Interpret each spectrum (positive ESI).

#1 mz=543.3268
127.0870;100 C6H11N2O+
155.0819;98 C7H11N2O2+
175.1194;60 C6H15N4O2+
70.0654;42 C4H8N+
86.0968;33 C5H12N+
259.1407;27 C10H19N4O4+
543.3272;25 precursor
158.0927;14 C6H12N3O2+
130.0654;13 C9H8N+
240.1710;11 C12H22N3O2+
183.1496;11 C10H19N2O+
276.1671;11 C10H22N5O4+
316.1618;11 C12H22N5O5+
268.1663;10 C13H22N3O3+
144.0771;10 C5H10N3O2+
250.1552;9 C13H20N3O2+
216.1342;8 C9H18N3O3+
526.2988;8 C23H40N7O7+ (loss of NH3)
116.0709;6 C5H10NO2+
369.2142;6 C17H29N4O5+
215.1143;6 C8H15N4O3+
115.0869;6 C5H11N2O+
299.0708;5
234.1463;5 C10H16N7+
461.2918;4
199.0435;4
278.2949;4
215.1399;4 C10H19N2O3+
382.9367;4
475.0555;4
171.9305;4
334.1024;4
362.1152;4
168.8331;4
539.1042;4
511.8675;4
Result: Formula only (level 4): C23H42N8O7, [M+H]+. CE 40.

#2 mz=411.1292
235.0967;100 C13H15O4+
191.0707;6 C11H11O3+
Result: Ion formula probably C19H23O10+. Confidence 0.66. CE 30.

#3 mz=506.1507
137.0598;100 C8H9O2+
141.0183;29 C6H5O4+
85.0287;17 C4H5O2+
84.0443;11
102.0550;10
91.0543;9 C7H7+
188.0704;8 C11H10NO2+
131.0338;7 C5H7O4+
130.0649;7
119.0489;7 C8H7O+
181.9928;7 C3H4NO8+
113.0234;6 C5H5O3+
95.0128;5 C5H3O2+
145.0607;5
67.0959;4
379.9258;4
161.0603;4 C10H9O2+
429.3631;4
490.2397;4
71.0129;4 C3H3O2+
70.0651;4
264.8118;4
312.6590;4
328.0356;4
250.0402;4
222.9842;3
Result: Composition C20H28NO14+; not identified further. Likely class: Organooxygen compounds. Confidence 0.99. CE 50.

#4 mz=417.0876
213.0239;100 C5H9O9+
187.0083;62 C3H7O9+
271.0294;22 C7H11O11+
257.0501;20 C7H13O10+
201.0239;17 C4H9O9+
156.9978;16 C2H5O8+
227.0032;15 C5H7O10+
103.0393;13 C4H7O3+
183.0134;9 C4H7O8+
142.9821;9 CH3O8+
168.9977;7 C3H5O8+
227.0396;7 C6H11O9+
359.0837;6
301.0773;6 C9H17O11+
130.9821;6
200.9876;5 C3H5O10+
315.0569;3
271.0656;3
283.0658;3
Result: Level 4: C13H21O15+. CE 40.

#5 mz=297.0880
297.0880;100 precursor
200.0350;55 C6H11NNaO3S+ (loss of C5H7NO)
136.0615;5 C4H10NO4+
233.9846;4
274.0036;4
232.9280;3
232.9767;3
138.0522;3 C5H9NNaO2+
121.0280;3 C7H5O2+
214.9175;2
256.2635;2
269.0929;2
201.0385;2
Result: C11H18N2NaO4S+; most likely C11H18N2O4S as [M+Na]+. No structure assigned. Likely class: Carboxylic acids and derivatives. Confidence 0.94. CE 25.
Possible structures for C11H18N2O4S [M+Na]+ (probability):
- CSCCC(NC=O)C(=O)N1CCCC1C(=O)O (in silico) (0.22)
- something else (0.78)

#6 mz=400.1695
400.1698;100 precursor
269.0747;37 C15H13N2OS+
175.1232;7 C11H15N2+
237.1238;4 C12H17N2O3+
295.0906;3 C17H15N2OS+
178.2219;3
158.1176;2 C8H16NO2+
206.0251;2
173.0684;2
224.1281;2 C12H18NO3+
148.1121;1
224.1649;1
Result: C21H26N3O3S+; most likely C21H25N3O3S as [M+H]+. No structure assigned. Confidence 0.75. CE 20.
Possible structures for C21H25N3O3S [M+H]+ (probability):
- Quetiapine Sulfoxide, [O-][S+]1c2ccccc2N=C(N2CCN(CCOCCO)CC2)c2ccccc21 (0.26)
- 7-Hydroxy Quetiapine, OCCOCCN1CCN(C2=Nc3ccc(O)cc3Sc3ccccc32)CC1 (0.22)
- something else (0.52)

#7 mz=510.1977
334.1653;100 C18H24NO5+
196.1334;98 C11H18NO2+
510.1974;24 precursor
Result: Ion formula probably C24H32NO11+. Confidence 0.66. CE 30.

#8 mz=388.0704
388.0700;100 precursor
195.0654;11 C10H11O4+
152.0708;8 C8H10NO2+
308.1132;7 C15H18NO6+ (loss of SO3)
170.0814;7 C8H12NO3+
177.0548;6 C10H9O3+
371.2284;3
212.1281;1
133.0858;1 C6H13O3+
194.1256;1
114.0661;1
Result: The ion is best explained as C15H18NO9S+. CE 15.

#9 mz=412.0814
412.0816;100 precursor
314.0333;12 C12H12NO7S+ (loss of C4H6N2O)
99.0556;8 C4H7N2O+
156.0117;7 C6H6NO2S+
254.0598;6 C10H12N3O3S+
195.0767;6 C9H11N2O3+
239.0666;3 C10H11N2O5+
177.0661;2 C9H9N2O2+
111.0555;2 C5H7N2O+
221.0560;1 C10H9N2O4+
394.0709;1 C16H16N3O7S+ (loss of H2O)
384.0192;1
350.0812;1 C15H16N3O5S+ (loss of CH2O3)
320.0701;1 C14H14N3O4S+ (loss of C2H4O4)
Result: C16H18N3O8S+; most likely C16H17N3O8S as [M+H]+. No structure assigned. Likely class: Benzene and substituted derivatives. Confidence 0.74. CE 10.
Possible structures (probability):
- Cc1cc(N(C2=CC(O)C(O)C(C(=O)O)O2)S(=O)(=O)c2ccc(N)cc2)no1 as [M+H]+ (in silico) (0.10)
- Cc1cc(N(C2OC(C(=O)O)C(O)C(O)C2O)S(=O)(=O)c2ccc(N)cc2)no1 as [M+H-H2O]+ (0.08)
- something else (0.82)

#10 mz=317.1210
317.1209;100 precursor
259.1155;12 C10H20NaO6+ (loss of C2H2O2)
299.1106;5 C12H20NaO7+ (loss of H2O)
237.0501;4
257.0472;2
155.0705;2 C8H11O3+
141.0912;2 C8H13O2+
189.0059;1
239.0366;1
85.0285;1 C4H5O2+
160.9898;1
271.2058;1
231.0841;1 C8H16NaO6+ (loss of C4H6O2)
248.0232;1
95.0857;1 C7H11+
170.9952;1
109.1013;1 C8H13+
177.0547;1 C10H9O3+
81.0700;1 C6H9+
Result: C12H22NaO8+; most likely C12H22O8 as [M+Na]+. No structure assigned. Confidence 0.96. CE 30.

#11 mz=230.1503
132.0771;100 C4H10N3O2+ (loss of C6H10O)
90.0553;17 C3H8NO2+
230.1504;13 precursor
220.0285;4
222.0441;4
140.0168;4
114.0665;4
Result: C10H20N3O3+; most likely C10H19N3O3 as [M+H]+. No structure assigned. Confidence 0.95. CE 25.

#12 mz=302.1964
85.0650;100 C5H9O+
99.0807;41 C6H11O+
81.0701;31 C6H9+
85.0286;30 C4H5O2+
113.0963;22 C7H13O+
107.0493;13 C7H7O+
67.0544;11 C5H7+
60.0810;9 C3H10N+
141.0912;8 C8H13O2+
144.1022;7 C7H14NO2+
57.0699;4 C4H9+
114.0661;3
Result: Composition C15H28NO5+; not identified further. Confidence 0.93. CE 40.

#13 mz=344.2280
89.0598;100 C4H9O2+
85.0285;66 C4H5O2+
150.0550;62 C8H8NO2+
56.9647;16
95.0854;15 C7H11+
91.0541;15 C7H7+
95.0490;15 C6H7O+
137.0961;12 C9H13O+
67.0541;11 C5H7+
119.0853;10 C9H11+
123.0802;10 C8H11O+
79.0541;10 C6H7+
55.0178;10 C3H3O+
98.0599;9
116.9661;8
162.0547;8
93.0697;8 C7H9+
60.0807;8
178.2282;7
70.0652;7
84.9597;6
190.9339;6
132.0804;6
95.0124;6 C5H3O2+
88.0391;6
160.0755;6 C10H10NO+
307.3153;5
81.0698;5 C6H9+
178.1349;5
264.9793;5
140.0712;3
133.0203;3
Result: Composition C14H34NO8+; not identified further. Likely class: Organooxygen compounds. Confidence 0.99. CE 60.

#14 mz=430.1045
271.0689;100 C12H12N2NaO4+
430.1045;35 precursor
227.0791;27 C11H12N2NaO2+
182.0247;23
212.0321;16 C10H7NNaO3+
358.1194;15 C16H21N3NaO3S+ (loss of C2O3)
177.0402;12 C6H9O6+
186.0527;12 C9H9NNaO2+
205.0349;10
326.1477;9 C16H21N3NaO3+
254.1417;7
70.0653;7 C4H8N+
88.0394;7 C3H6NO2+
231.0729;6
243.0755;6
84.0807;6 C5H10N+
56.0542;6
425.4435;6
254.2125;5
169.8734;5
254.1212;5
315.2756;5
275.8151;5
123.1089;5
322.3593;5
397.3881;4
244.1134;4
Result: C18H21N3NaO6S+; most likely C18H21N3O6S as [M+Na]+. No structure assigned. This ion alone may not settle the call. Confidence 0.93. CE 30.

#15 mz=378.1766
167.1070;100 C10H15O2+
274.0727;28
149.0965;15 C10H13O+
141.0187;7 C6H5O4+
350.0350;6
121.1015;5 C9H13+
361.0868;4
111.0444;4
136.0484;3
292.0837;3
169.0974;3
Result: C16H28NO9+; most likely C16H24O9 as [M+NH4]+. No structure assigned. Confidence 0.93. CE 20.

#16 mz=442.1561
249.0970;100 C10H17O7+
203.0914;13 C9H15O5+
203.0552;12 C8H11O6+
442.1541;9 precursor
157.0497;6 C7H9O4+
Result: C16H28NO13+; most likely C16H24O13 as [M+NH4]+. No structure assigned. Confidence 0.98. CE 10.

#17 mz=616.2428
122.0270;100 C3H8NO2S+
255.1744;99 C18H23O+
301.1799;69 C19H25O3+
283.1693;52 C19H23O2+
440.2104;24 C22H34NO6S+
351.1627;17 C19H27O4S+
333.1521;12 C19H25O3S+
237.1637;10 C18H21+
422.2000;7 C22H32NO5S+
141.0182;6 C6H5O4+
273.1850;4
265.1588;3
Result: C28H42NO12S+; most likely C28H41NO12S as [M+H]+. No structure assigned. Confidence 0.92. CE 30.

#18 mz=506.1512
137.0599;100 C8H9O2+
141.0184;40 C6H5O4+
85.0286;14 C4H5O2+
102.0549;11
188.0708;8 C11H10NO2+
113.0234;8 C5H5O3+
159.0288;7 C6H7O5+
131.0341;7 C5H7O4+
84.0444;6
159.0919;6
330.1339;5 C18H20NO5+
331.0632;5
297.0932;5
145.0610;5
181.9926;5 C3H4NO8+
255.0816;4 C19H11O+
271.7765;4
173.0560;4
161.0598;4
130.0654;4
270.1251;4
177.0546;4
291.7921;4
189.0542;4
119.0488;4
97.0285;4
134.9496;4
256.0650;3
445.2932;3
101.9780;3
91.0543;3
158.0435;3
99.0077;3
238.0562;3
416.3697;3
Result: C20H28NO14+; most likely C20H24O14 as [M+NH4]+. No structure assigned. Confidence 0.96. CE 40.

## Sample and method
Source given for the study: Homo sapiens
Data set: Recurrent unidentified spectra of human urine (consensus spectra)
